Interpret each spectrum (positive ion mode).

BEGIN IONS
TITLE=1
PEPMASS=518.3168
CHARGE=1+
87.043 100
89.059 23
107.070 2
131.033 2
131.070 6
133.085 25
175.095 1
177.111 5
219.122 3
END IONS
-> C22H48NO12+; most likely C22H44O12 as [M+NH4]+. No structure assigned. Likely class: Carboxylic acids and derivatives. Estimated probability 1.00. RT 270 s.
Assigned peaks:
  87.043 = C4H7O2+
  89.059 = C4H9O2+
  131.070 = C6H11O3+
  177.111 = C8H17O4+
Chance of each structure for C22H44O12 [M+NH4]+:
  CC(=O)OCCOCCOCCOCCOCCOCCOCCOCCOCCOCCO (in silico) 0.21
  COC(=O)CCOCCOCCOCCOCCOCCOCCOCCOCCOCCO 0.03
  something else 0.76

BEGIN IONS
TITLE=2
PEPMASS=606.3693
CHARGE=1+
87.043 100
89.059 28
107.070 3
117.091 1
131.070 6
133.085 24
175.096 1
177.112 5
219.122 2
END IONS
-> C26H56NO14+; most likely C26H52O14 as [M+NH4]+. No structure assigned. Likely class: Carboxylic acids and derivatives. Estimated probability 1.00. RT 287 s.
Assigned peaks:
  87.043 = C4H7O2+
  89.059 = C4H9O2+
  131.070 = C6H11O3+
  177.112 = C8H17O4+
Chance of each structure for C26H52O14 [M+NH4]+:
  CC(=O)OCCOCCOCCOCCOCCOCCOCCOCCOCCOCCOCCOCCO (in silico) 0.23
  something else 0.77

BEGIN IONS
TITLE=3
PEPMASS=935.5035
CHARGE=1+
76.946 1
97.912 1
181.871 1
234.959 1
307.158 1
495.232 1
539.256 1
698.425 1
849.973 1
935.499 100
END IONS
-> Not annotated. RT 300 s.

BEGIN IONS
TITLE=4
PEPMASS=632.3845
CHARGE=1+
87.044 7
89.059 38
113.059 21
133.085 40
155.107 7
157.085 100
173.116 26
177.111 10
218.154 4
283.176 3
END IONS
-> C28H58NO14+; most likely C28H54O14 as [M+NH4]+. No structure assigned. Estimated probability 0.97. RT 317 s.
Assigned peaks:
  87.044 = C4H7O2+
  89.059 = C4H9O2+
  113.059 = C6H9O2+
  155.107 = C9H15O2+
  157.085 = C8H13O3+
  173.116 = C9H17O3+
  177.111 = C8H17O4+
Chance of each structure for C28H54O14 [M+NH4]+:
  C=C(C)C(=O)OCCOCCOCCOCCOCCOCCOCCOCCOCCOCCOCCOCCO 0.19
  CC(=O)CCCC(=O)OCCOCCOCCOCCOCCOCCOCCOCCOCCOCCOCCO (in silico) 0.03
  something else 0.78

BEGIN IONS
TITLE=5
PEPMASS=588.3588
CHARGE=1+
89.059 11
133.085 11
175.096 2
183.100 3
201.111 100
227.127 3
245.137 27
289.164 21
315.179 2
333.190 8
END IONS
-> C26H54NO13+; most likely C26H50O13 as [M+NH4]+. No structure assigned. Likely class: Fatty Acyls. Estimated probability 0.98. RT 332 s.
Assigned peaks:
  89.059 = C4H9O2+
  201.111 = C10H17O4+
  245.137 = C12H21O5+
  289.164 = C14H25O6+
Chance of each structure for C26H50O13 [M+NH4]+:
  O=C(CCCCCCC(=O)OCCOCCOCCOCCOCCO)OCCOCCOCCOCCO (in silico) 0.19
  something else 0.81

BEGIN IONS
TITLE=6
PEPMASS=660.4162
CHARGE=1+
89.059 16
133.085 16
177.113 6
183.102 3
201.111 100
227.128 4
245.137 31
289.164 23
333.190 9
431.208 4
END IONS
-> C30H62NO14+; most likely C30H58O14 as [M+NH4]+. No structure assigned. Estimated probability 0.95. RT 338 s.
Assigned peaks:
  89.059 = C4H9O2+
  201.111 = C10H17O4+
  245.137 = C12H21O5+
  289.164 = C14H25O6+
  333.190 = C16H29O7+

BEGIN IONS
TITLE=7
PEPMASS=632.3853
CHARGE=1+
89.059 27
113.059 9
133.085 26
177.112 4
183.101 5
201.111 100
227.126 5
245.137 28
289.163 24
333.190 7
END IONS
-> C28H58NO14+; most likely C28H54O14 as [M+NH4]+. No structure assigned. Estimated probability 0.97. RT 340 s.
Assigned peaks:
  89.059 = C4H9O2+
  113.059 = C6H9O2+
  177.112 = C8H17O4+
  183.101 = C10H15O3+
  201.111 = C10H17O4+
  227.126 = C12H19O4+
  245.137 = C12H21O5+
  289.163 = C14H25O6+
  333.190 = C16H29O7+
Chance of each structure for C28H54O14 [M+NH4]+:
  O=C(CCCCCCC(=O)OCCOCCOCCOCCOCCO)OCCOCCOCCOCCOCCO (in silico) 0.13
  O=C(O)CCCCCCC(=O)OCCOCCOCCOCCOCCOCCOCCOCCOCCOCCO (in silico) 0.06
  something else 0.81

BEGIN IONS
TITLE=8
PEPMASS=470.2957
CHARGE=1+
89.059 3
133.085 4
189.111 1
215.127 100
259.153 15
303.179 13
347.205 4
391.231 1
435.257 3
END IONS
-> C21H44NO10+; most likely C21H40O10 as [M+NH4]+. No structure assigned. Estimated probability 0.98. RT 344 s.
Assigned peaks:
  215.127 = C11H19O4+
Chance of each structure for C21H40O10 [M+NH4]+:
  O=C(O)CCCCCCCC(=O)OCCOCCOCCOCCOCCOCCO (in silico) 0.21
  something else 0.79

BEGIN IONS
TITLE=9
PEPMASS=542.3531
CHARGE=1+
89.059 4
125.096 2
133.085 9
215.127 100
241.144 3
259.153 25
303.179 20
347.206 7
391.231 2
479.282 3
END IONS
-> C25H52NO11+; most likely C25H48O11 as [M+NH4]+. No structure assigned. Estimated probability 0.94. RT 349 s.
Assigned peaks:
  89.059 = C4H9O2+
  215.127 = C11H19O4+
  259.153 = C13H23O5+

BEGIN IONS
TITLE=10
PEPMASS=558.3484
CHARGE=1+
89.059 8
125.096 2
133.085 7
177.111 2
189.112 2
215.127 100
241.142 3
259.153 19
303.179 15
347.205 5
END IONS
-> C25H52NO12+; most likely C25H48O12 as [M+NH4]+. No structure assigned. Estimated probability 0.99. RT 356 s.
Assigned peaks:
  89.059 = C4H9O2+
  215.127 = C11H19O4+
  259.153 = C13H23O5+
  303.179 = C15H27O6+
Chance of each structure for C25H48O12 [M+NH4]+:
  O=C(O)CCCCCCCC(=O)OCCOCCOCCOCCOCCOCCOCCOCCO (in silico) 0.13
  O=C(CCCCCCCC(=O)OCCOCCOCCOCCO)OCCOCCOCCOCCO (in silico) 0.09
  something else 0.78

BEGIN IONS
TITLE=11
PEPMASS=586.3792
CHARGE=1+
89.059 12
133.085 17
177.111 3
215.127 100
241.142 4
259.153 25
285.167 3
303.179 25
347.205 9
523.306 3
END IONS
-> C27H56NO12+; most likely C27H52O12 as [M+NH4]+. No structure assigned. Estimated probability 0.96. RT 356 s.
Assigned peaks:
  89.059 = C4H9O2+
  215.127 = C11H19O4+
  241.142 = C13H21O4+
  259.153 = C13H23O5+
  303.179 = C15H27O6+

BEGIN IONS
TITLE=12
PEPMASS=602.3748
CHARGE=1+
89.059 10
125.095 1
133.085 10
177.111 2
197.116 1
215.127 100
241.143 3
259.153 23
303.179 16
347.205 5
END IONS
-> C27H56NO13+; most likely C27H52O13 as [M+NH4]+. No structure assigned. Estimated probability 0.98. RT 361 s.
Assigned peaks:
  89.059 = C4H9O2+
  215.127 = C11H19O4+
  259.153 = C13H23O5+
  303.179 = C15H27O6+
Chance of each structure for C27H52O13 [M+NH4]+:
  O=C(O)CCCCCCCC(=O)OCCOCCOCCOCCOCCOCCOCCOCCOCCO (in silico) 0.15
  O=C(CCCCCCCC(=O)OCCOCCOCCOCCOCCO)OCCOCCOCCOCCO (in silico) 0.07
  something else 0.78

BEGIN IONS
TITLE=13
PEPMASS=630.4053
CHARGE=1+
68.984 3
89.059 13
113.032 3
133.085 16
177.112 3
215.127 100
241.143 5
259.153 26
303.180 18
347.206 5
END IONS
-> C29H60NO13+; most likely C29H56O13 as [M+NH4]+. No structure assigned. Estimated probability 0.95. RT 362 s.
Assigned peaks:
  89.059 = C4H9O2+
  215.127 = C11H19O4+
  241.143 = C13H21O4+
  259.153 = C13H23O5+
  303.180 = C15H27O6+

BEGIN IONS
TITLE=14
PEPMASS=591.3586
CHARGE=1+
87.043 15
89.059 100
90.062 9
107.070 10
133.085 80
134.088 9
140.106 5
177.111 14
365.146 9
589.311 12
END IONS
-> Best structure, with high confidence: HO-PEG13-OH, OCCOCCOCCOCCOCCOCCOCCOCCOCCOCCOCCOCCOCCO (C26H54O14, [M+H]+). Likely class: Organooxygen compounds. Estimated probability 0.93. RT 363 s.
Assigned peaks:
  87.043 = C4H7O2+
  89.059 = C4H9O2+ (piece *CCOCCO)
  107.070 = C4H11O3+ (piece *OCCOCCO)
  177.111 = C8H17O4+ (piece *CCOCCOCCOCCO)
Chance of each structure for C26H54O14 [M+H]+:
  HO-PEG13-OH, OCCOCCOCCOCCOCCOCCOCCOCCOCCOCCOCCOCCOCCO 0.93
  something else 0.07

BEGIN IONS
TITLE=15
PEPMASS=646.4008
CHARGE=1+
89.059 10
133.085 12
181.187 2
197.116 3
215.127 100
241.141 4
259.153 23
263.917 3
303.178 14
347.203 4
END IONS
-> C29H60NO14+; most likely C29H56O14 as [M+NH4]+. No structure assigned. Estimated probability 0.96. RT 365 s.
Assigned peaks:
  89.059 = C4H9O2+
  215.127 = C11H19O4+
  259.153 = C13H23O5+
  303.178 = C15H27O6+
Chance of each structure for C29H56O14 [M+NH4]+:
  O=C(O)CCCCCCCC(=O)OCCOCCOCCOCCOCCOCCOCCOCCOCCOCCO (in silico) 0.16
  something else 0.84

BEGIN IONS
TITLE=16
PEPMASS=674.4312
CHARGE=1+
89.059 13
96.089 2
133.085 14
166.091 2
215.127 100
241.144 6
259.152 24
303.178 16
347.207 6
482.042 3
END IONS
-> C31H64NO14+; most likely C31H60O14 as [M+NH4]+. No structure assigned. Estimated probability 0.95. RT 366 s.
Assigned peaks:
  89.059 = C4H9O2+
  215.127 = C11H19O4+
  259.152 = C13H23O5+
  303.178 = C15H27O6+

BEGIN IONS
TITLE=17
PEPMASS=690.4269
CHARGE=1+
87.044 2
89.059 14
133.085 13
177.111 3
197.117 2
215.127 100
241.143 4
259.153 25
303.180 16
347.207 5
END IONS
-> C31H64NO15+; most likely C31H60O15 as [M+NH4]+. No structure assigned. Estimated probability 0.99. RT 370 s.
Assigned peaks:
  89.059 = C4H9O2+
  215.127 = C11H19O4+
  241.143 = C13H21O4+
  259.153 = C13H23O5+
Chance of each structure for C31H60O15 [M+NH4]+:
  O=C(O)CCCCCCCC(=O)OCCOCCOCCOCCOCCOCCOCCOCCOCCOCCOCCO (in silico) 0.20
  something else 0.80

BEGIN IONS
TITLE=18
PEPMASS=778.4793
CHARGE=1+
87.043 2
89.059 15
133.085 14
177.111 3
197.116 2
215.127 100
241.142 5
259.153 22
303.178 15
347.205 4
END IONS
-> C35H72NO17+; most likely C35H68O17 as [M+NH4]+. No structure assigned. Estimated probability 0.99. RT 377 s.
Assigned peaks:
  89.059 = C4H9O2+
  215.127 = C11H19O4+
  241.142 = C13H21O4+
  259.153 = C13H23O5+
  303.178 = C15H27O6+
  347.205 = C17H31O7+
Chance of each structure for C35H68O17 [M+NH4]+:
  O=C(O)CCCCCCCC(=O)OCCOCCOCCOCCOCCOCCOCCOCCOCCOCCOCCOCCOCCO (in silico) 0.22
  something else 0.78

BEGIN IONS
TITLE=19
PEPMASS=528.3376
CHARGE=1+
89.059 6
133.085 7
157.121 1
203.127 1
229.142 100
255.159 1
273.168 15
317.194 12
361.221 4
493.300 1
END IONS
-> C24H50NO11+; most likely C24H46O11 as [M+NH4]+. No structure assigned. Estimated probability 0.96. RT 382 s.
Assigned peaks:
  89.059 = C4H9O2+
  229.142 = C12H21O4+
  273.168 = C14H25O5+

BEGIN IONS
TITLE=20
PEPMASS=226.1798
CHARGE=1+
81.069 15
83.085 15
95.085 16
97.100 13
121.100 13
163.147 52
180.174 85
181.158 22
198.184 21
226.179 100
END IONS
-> The ion is C13H24NO2+. Estimated probability 1.00. RT 385 s.
Assigned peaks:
  81.069 = C6H9+
  83.085 = C6H11+
  95.085 = C7H11+
  97.100 = C7H13+
  121.100 = C9H13+
  163.147 = C12H19+
  180.174 = C12H22N+
  181.158 = C12H21O+
  198.184 = C12H24NO+
  226.179 = C13H24NO2+ precursor

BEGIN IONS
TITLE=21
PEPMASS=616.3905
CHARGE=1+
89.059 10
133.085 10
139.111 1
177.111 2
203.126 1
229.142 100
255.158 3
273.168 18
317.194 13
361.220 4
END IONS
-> C28H58NO13+; most likely C28H54O13 as [M+NH4]+. No structure assigned. Estimated probability 0.98. RT 391 s.
Assigned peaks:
  89.059 = C4H9O2+
  229.142 = C12H21O4+
  273.168 = C14H25O5+
  317.194 = C16H29O6+
Chance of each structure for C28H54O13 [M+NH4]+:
  O=C(CCCCCCCCC(=O)OCCOCCOCCOCCOCCO)OCCOCCOCCOCCO (in silico) 0.09
  O=C(O)CCCCCCCCC(=O)OCCOCCOCCOCCOCCOCCOCCOCCOCCO (in silico) 0.07
  something else 0.84

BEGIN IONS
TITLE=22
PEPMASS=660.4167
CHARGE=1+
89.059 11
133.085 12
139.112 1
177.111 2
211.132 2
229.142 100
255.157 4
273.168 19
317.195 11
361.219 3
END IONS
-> C30H62NO14+; most likely C30H58O14 as [M+NH4]+. No structure assigned. Estimated probability 0.99. RT 395 s.
Assigned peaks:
  89.059 = C4H9O2+
  229.142 = C12H21O4+
  273.168 = C14H25O5+
  317.195 = C16H29O6+
Chance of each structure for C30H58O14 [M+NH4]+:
  O=C(CCCCCCCCC(=O)OCCOCCOCCOCCOCCO)OCCOCCOCCOCCOCCO (in silico) 0.11
  O=C(O)CCCCCCCCC(=O)OCCOCCOCCOCCOCCOCCOCCOCCOCCOCCO (in silico) 0.05
  something else 0.84

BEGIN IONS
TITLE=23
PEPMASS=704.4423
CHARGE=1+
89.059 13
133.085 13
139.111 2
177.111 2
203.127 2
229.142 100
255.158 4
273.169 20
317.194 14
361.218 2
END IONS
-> C32H66NO15+; most likely C32H62O15 as [M+NH4]+. No structure assigned. Estimated probability 0.94. RT 398 s.
Assigned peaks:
  89.059 = C4H9O2+
  229.142 = C12H21O4+
  255.158 = C14H23O4+
  273.169 = C14H25O5+
  317.194 = C16H29O6+
Chance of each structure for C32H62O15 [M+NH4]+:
  O=C(O)CCCCCCCCC(=O)OCCOCCOCCOCCOCCOCCOCCOCCOCCOCCOCCO (in silico) 0.12
  O=C(CCCCCCCCC(=O)OCCOCCOCCOCCOCCOCCO)OCCOCCOCCOCCOCCO (in silico) 0.04
  something else 0.84

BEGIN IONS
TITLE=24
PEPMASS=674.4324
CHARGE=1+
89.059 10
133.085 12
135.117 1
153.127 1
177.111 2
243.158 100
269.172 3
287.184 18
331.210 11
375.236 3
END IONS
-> C31H64NO14+; most likely C31H60O14 as [M+NH4]+. No structure assigned. Estimated probability 0.91. RT 424 s.
Assigned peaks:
  89.059 = C4H9O2+
  243.158 = C13H23O4+
  287.184 = C15H27O5+
  331.210 = C17H31O6+
Chance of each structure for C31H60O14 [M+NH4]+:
  O=C(O)CCCCCCCCCC(=O)OCCOCCOCCOCCOCCOCCOCCOCCOCCOCCO (in silico) 0.09
  O=C(CCCCCCCCCC(=O)OCCOCCOCCOCCOCCOCCO)OCCOCCOCCOCCO (in silico) 0.03
  something else 0.88

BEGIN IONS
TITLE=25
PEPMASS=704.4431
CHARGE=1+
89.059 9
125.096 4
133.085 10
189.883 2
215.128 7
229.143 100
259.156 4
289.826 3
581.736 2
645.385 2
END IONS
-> C32H66NO15+; most likely C32H62O15 as [M+NH4]+. No structure assigned. Estimated probability 0.96. RT 436 s.
Assigned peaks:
  89.059 = C4H9O2+
  229.143 = C12H21O4+
Chance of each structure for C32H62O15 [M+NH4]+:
  COC(=O)CCCCCCCC(=O)OCCOCCOCCOCCOCCOCCOCCOCCOCCOCCOCCO (in silico) 0.16
  something else 0.84

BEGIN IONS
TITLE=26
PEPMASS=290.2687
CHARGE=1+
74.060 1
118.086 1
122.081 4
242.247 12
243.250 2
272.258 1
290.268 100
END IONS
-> C16H36NO3+; most likely C16H35NO3 as [M+H]+. No structure assigned. Likely class: Organonitrogen compounds. Estimated probability 0.79. RT 451 s.
Assigned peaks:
  74.060 = C3H8NO+
  118.086 = C5H12NO2+
  122.081 = C4H12NO3+
  242.247 = C15H32NO+
  272.258 = C16H34NO2+
  290.268 = C16H36NO3+ precursor
Chance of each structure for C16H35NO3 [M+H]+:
  N,N-bis(2-hydroxyethyl)dodecan-1-amine oxide, CCCCCCCCCCCC[N+]([O-])(CCO)CCO 0.46
  something else 0.54

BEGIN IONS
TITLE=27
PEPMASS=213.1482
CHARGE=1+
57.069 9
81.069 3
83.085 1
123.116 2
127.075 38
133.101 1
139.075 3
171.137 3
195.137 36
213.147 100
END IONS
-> The ion is C12H21O3+. Estimated probability 1.00. RT 457 s.
Assigned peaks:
  57.069 = C4H9+
  81.069 = C6H9+
  123.116 = C9H15+
  127.075 = C7H11O2+
  139.075 = C8H11O2+
  171.137 = C10H19O2+
  195.137 = C12H19O2+
  213.147 = C12H21O3+ precursor

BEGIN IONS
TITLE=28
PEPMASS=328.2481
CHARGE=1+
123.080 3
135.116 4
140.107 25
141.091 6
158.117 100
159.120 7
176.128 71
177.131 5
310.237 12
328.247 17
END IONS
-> [M+H]+ of C18H33NO4; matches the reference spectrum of CC(C)CC1NC(=O)CCCCCCCC(C)OC(=O)CC1O. RT 471 s.
Assigned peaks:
  123.080 = C8H11O+
  135.116 = C10H15+
  140.107 = C8H14NO+
  158.117 = C8H16NO2+
  176.128 = C8H18NO3+
  310.237 = C18H32NO3+
  328.247 = C18H34NO4+ precursor

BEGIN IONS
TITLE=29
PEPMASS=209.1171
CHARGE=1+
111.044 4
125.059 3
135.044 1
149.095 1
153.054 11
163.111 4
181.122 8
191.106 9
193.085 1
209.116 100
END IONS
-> The ion is C12H17O3+. Estimated probability 1.00. RT 484 s.
Assigned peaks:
  111.044 = C6H7O2+
  125.059 = C7H9O2+
  135.044 = C8H7O2+
  149.095 = C10H13O+
  153.054 = C8H9O3+
  163.111 = C11H15O+
  181.122 = C11H17O2+
  191.106 = C12H15O2+
  193.085 = C11H13O3+
  209.116 = C12H17O3+ precursor

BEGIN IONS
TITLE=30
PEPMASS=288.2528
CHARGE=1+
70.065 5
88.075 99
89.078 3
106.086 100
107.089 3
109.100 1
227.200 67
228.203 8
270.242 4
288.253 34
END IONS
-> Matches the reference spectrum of Lauryl diethanolamide. Formula C16H33NO3, ion [M+H]+, structure CCCCCCCCCCCC(=O)N(CCO)CCO. Chain isomers are possible. Class: Lipids and lipid-like molecules > Fatty Acyls. RT 516 s.
Assigned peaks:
  70.065 = C4H8N+
  88.075 = C4H10NO+
  106.086 = C4H12NO2+
  109.100 = C8H13+
  227.200 = C14H27O2+
  270.242 = C16H32NO2+
  288.253 = C16H34NO3+ precursor

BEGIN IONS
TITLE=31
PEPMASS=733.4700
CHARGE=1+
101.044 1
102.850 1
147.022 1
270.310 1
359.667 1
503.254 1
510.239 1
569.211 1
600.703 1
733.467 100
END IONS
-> Not annotated. RT 518 s.

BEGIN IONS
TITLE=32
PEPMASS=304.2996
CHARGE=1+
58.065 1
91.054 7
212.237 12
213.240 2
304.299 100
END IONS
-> [M]+ of C21H38N: Benzododecinium, CCCCCCCCCCCC[N+](C)(C)Cc1ccccc1, or an isomer much like it. Likely class: Benzene and substituted derivatives. Estimated probability 0.97. RT 528 s.
Assigned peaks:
  58.065 = C3H8N+
  91.054 = C7H7+
  212.237 = C14H30N+
  304.299 = C21H38N+ precursor
Chance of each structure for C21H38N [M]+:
  Benzododecinium, CCCCCCCCCCCC[N+](C)(C)Cc1ccccc1 0.97
  something else 0.03

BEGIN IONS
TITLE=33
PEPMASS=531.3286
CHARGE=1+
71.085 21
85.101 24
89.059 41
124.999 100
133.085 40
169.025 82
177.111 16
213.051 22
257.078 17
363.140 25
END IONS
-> C24H52O10P+; most likely C24H51O10P as [M+H]+. No structure assigned. Likely class: Organic phosphoric acids and derivatives. Estimated probability 0.97. RT 549 s.
Assigned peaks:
  71.085 = C5H11+
  85.101 = C6H13+
  89.059 = C4H9O2+
  124.999 = C2H6O4P+
  169.025 = C4H10O5P+
  177.111 = C8H17O4+
  213.051 = C6H14O6P+
  257.078 = C8H18O7P+
  363.140 = C12H28O10P+
Chance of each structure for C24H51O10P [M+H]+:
  CCCCCCCCCCCCOCCOCCOCCOCCOCCOCCOP(=O)(O)O (in silico) 0.21
  something else 0.79

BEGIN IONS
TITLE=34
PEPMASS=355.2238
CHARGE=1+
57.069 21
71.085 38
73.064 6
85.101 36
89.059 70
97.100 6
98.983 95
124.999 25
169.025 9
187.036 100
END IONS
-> C16H36O6P+; most likely C16H35O6P as [M+H]+. No structure assigned. Likely class: Organic phosphoric acids and derivatives. Estimated probability 0.99. RT 549 s.
Assigned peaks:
  57.069 = C4H9+
  71.085 = C5H11+
  73.064 = C4H9O+
  85.101 = C6H13+
  89.059 = C4H9O2+
  97.100 = C7H13+
  98.983 = H4O4P+
  124.999 = C2H6O4P+
  169.025 = C4H10O5P+
  187.036 = C4H12O6P+
Chance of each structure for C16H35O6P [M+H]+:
  2-(2-dodecoxyethoxy)ethyl dihydrogen phosphate, CCCCCCCCCCCCOCCOCCOP(=O)(O)O 0.46
  something else 0.54

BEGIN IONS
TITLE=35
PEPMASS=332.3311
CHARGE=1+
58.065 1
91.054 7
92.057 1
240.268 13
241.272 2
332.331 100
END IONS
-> [M]+ of C23H42N: Benzyl-dimethyl-tetradecylammonium, CCCCCCCCCCCCCC[N+](C)(C)Cc1ccccc1, or an isomer much like it. Likely class: Benzene and substituted derivatives. Estimated probability 0.96. RT 554 s.
Assigned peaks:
  58.065 = C3H8N+
  91.054 = C7H7+
  240.268 = C16H34N+
  332.331 = C23H42N+ precursor
Chance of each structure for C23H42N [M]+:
  Benzyl-dimethyl-tetradecylammonium, CCCCCCCCCCCCCC[N+](C)(C)Cc1ccccc1 0.96
  something else 0.04

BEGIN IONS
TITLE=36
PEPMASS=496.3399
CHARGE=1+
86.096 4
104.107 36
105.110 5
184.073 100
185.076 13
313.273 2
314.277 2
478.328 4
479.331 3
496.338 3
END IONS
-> [M+H]+ of LPC 16:0, C24H50NO7P (rule-based lipid annotation). Branching and the place of the chain on the backbone are not determined. RT 557 s.
Assigned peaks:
  104.107 = C5H14NO+
  184.073 = C5H15NO4P+
  478.328 = C24H49NO6P+
  496.338 = C24H51NO7P+ precursor

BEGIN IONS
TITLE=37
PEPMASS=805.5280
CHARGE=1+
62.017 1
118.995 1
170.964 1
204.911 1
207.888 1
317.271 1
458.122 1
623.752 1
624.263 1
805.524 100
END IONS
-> Unassigned. RT 571 s.

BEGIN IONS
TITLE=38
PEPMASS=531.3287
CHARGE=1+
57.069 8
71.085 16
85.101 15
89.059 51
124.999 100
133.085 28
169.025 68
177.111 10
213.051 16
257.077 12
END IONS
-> C24H52O10P+; most likely C24H51O10P as [M+H]+. No structure assigned. Likely class: Organic phosphoric acids and derivatives. Estimated probability 0.97. RT 574 s.
Assigned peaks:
  57.069 = C4H9+
  71.085 = C5H11+
  85.101 = C6H13+
  89.059 = C4H9O2+
  124.999 = C2H6O4P+
  169.025 = C4H10O5P+
  177.111 = C8H17O4+
  213.051 = C6H14O6P+
  257.077 = C8H18O7P+
Chance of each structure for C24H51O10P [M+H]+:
  CCCCCCCCCCCCOCCOCCOCCOCCOCCOCCOP(=O)(O)O (in silico) 0.21
  something else 0.79

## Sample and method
Source given for the study: environmental samples
MS platform: LTQ Orbitrap Elite
Study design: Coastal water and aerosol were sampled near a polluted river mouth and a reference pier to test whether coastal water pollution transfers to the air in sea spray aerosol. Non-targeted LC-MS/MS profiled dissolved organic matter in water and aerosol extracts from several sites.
This injection: site: Imperial Beach; latitude and longitude as deposited: 32.58 N, 117.14 W; setting: pier ocean water; extract: PPL solid-phase extraction; method: LC-MS/MS positive mode, LTQ Orbitrap Elite; material: seawater or river water
Title: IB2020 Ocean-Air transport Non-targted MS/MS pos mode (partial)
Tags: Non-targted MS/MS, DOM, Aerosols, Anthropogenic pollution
